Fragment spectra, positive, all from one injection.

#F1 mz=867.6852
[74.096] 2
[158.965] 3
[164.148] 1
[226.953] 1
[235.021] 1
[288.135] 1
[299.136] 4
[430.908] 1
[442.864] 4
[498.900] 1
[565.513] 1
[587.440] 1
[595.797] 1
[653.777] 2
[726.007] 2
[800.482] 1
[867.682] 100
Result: Unassigned.

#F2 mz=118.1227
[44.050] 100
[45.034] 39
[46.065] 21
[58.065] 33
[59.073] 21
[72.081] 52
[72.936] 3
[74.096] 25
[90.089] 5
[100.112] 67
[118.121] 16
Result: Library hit: N,N-Diethylethanolamine; C6H15NO; [M+H]+; C(C)N(CC)CCO. (Organic nitrogen compounds > Organonitrogen compounds). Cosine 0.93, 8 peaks.
Peak assignments: 118.121 C6H16NO+ (precursor); 100.112 C6H14N+ (H2O lost); 74.096 C4H12N+ (C2H4O lost); 72.081 C4H10N+ (C2H6O lost); 58.065 C3H8N+ (C3H8O lost); 46.065 C2H8N+ (C4H8O lost); 45.034 C2H5O+ (C4H11N lost); 44.050 C2H6N+ (C4H10O lost)

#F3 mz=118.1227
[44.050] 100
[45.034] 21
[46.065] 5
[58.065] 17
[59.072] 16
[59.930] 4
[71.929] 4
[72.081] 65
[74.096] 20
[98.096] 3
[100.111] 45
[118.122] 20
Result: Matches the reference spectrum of N,N-Diethylethanolamine. Formula C6H15NO, ion [M+H]+, structure CCN(CC)CCO. Class: Organonitrogen compounds. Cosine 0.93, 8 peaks.
Peak assignments: 118.122 C6H16NO+ (precursor); 100.111 C6H14N+ (H2O lost); 74.096 C4H12N+ (C2H4O lost); 72.081 C4H10N+ (C2H6O lost); 58.065 C3H8N+ (C3H8O lost); 46.065 C2H8N+ (C4H8O lost); 45.034 C2H5O+ (C4H11N lost); 44.050 C2H6N+ (C4H10O lost)

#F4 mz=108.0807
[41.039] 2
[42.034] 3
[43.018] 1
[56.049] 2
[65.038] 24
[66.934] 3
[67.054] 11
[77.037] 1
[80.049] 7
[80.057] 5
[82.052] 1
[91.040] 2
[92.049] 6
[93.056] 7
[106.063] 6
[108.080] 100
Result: The ion is C7H10N+. Class: Pyridines and derivatives.
Peak assignments: 108.080 C7H10N+ (precursor); 92.049 C6H6N+ (CH4 lost); 80.049 C5H6N+ (C2H4 lost); 77.037 C6H5+ (CH5N lost); 67.054 C5H7+ (C2H3N lost); 65.038 C5H5+ (C2H5N lost); 56.049 C3H6N+ (C4H4 lost); 42.034 C2H4N+ (C5H6 lost); 41.039 C3H5+ (C4H5N lost)

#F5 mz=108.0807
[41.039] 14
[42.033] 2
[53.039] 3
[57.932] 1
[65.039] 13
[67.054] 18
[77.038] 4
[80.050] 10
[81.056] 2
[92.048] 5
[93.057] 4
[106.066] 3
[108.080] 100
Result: [M+H]+ of 2,6-Dimethylpyridine (C7H9N); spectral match. Cc1cccc(C)n1. Class: Organoheterocyclic compounds > Pyridines and derivatives. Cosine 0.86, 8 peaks.
Peak assignments: 108.080 C7H10N+ (precursor); 93.057 C6H7N+•; 80.050 C5H6N+ (C2H4 lost); 67.054 C5H7+ (C2H3N lost); 65.039 C5H5+ (C2H5N lost); 42.033 C2H4N+ (C5H6 lost); 41.039 C3H5+ (C4H5N lost)

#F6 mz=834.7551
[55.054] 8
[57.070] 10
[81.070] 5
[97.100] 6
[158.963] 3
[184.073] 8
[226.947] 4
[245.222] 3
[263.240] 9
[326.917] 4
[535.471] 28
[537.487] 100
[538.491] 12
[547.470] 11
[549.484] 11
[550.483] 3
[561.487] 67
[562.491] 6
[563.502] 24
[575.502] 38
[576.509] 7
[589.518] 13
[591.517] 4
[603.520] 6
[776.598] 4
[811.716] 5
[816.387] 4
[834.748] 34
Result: Lipid: TG 49:2 (C52H96O6, [M+NH4]+).
Peak assignments: 834.748 C52H100NO6+ (precursor); 589.518 C38H69O4+; 575.502 C37H67O4+; 563.502 C36H67O4+; 561.487 C36H65O4+; 549.484 C35H65O4+; 547.470 C35H63O4+; 537.487 C34H65O4+; 535.471 C34H63O4+; 97.100 C7H13+; 81.070 C6H9+; 57.070 C4H9+; 55.054 C4H7+

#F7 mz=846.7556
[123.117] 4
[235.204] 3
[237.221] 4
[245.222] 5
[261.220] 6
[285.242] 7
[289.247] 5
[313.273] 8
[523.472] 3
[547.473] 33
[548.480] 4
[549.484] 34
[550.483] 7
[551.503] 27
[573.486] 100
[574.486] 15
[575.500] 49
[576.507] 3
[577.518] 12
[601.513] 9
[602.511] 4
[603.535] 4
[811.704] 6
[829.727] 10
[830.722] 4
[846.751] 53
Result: [M+NH4]+ of TG 50:3, C53H96O6 (rule-based lipid annotation). Only the total of carbons and double bonds is known.
Peak assignments: 846.751 C53H100NO6+ (precursor); 829.727 C53H97O6+ (NH3 lost); 602.511 C38H68NO4+; 577.518 C37H69O4+; 575.500 C37H67O4+; 573.486 C37H65O4+; 551.503 C35H67O4+; 550.483 C34H64NO4+; 547.473 C35H63O4+; 313.273 C19H37O3+; 285.242 C17H33O3+; 261.220 C18H29O+; 237.221 C16H29O+

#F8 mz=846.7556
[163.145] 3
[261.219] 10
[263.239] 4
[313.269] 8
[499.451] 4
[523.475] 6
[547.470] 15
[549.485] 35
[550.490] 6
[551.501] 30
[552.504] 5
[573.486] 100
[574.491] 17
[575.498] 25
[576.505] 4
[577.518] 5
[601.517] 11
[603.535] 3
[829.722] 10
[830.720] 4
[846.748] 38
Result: Level 3: TG 50:3 | C53H96O6 | [M+NH4]+. Only the total of carbons and double bonds is known.
Peak assignments: 846.748 C53H100NO6+ (precursor); 601.517 C39H69O4+; 577.518 C37H69O4+; 573.486 C37H65O4+; 551.501 C35H67O4+; 549.485 C35H65O4+; 547.470 C35H63O4+

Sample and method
Sample origin: Homo sapiens
MS platform: 6545 Q-TOF LC/MS
Study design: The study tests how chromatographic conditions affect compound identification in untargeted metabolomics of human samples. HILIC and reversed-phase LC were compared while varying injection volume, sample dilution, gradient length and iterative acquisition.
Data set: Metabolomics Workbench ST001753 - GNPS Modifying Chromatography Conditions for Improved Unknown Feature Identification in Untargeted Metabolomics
Keywords: GNPS
Repository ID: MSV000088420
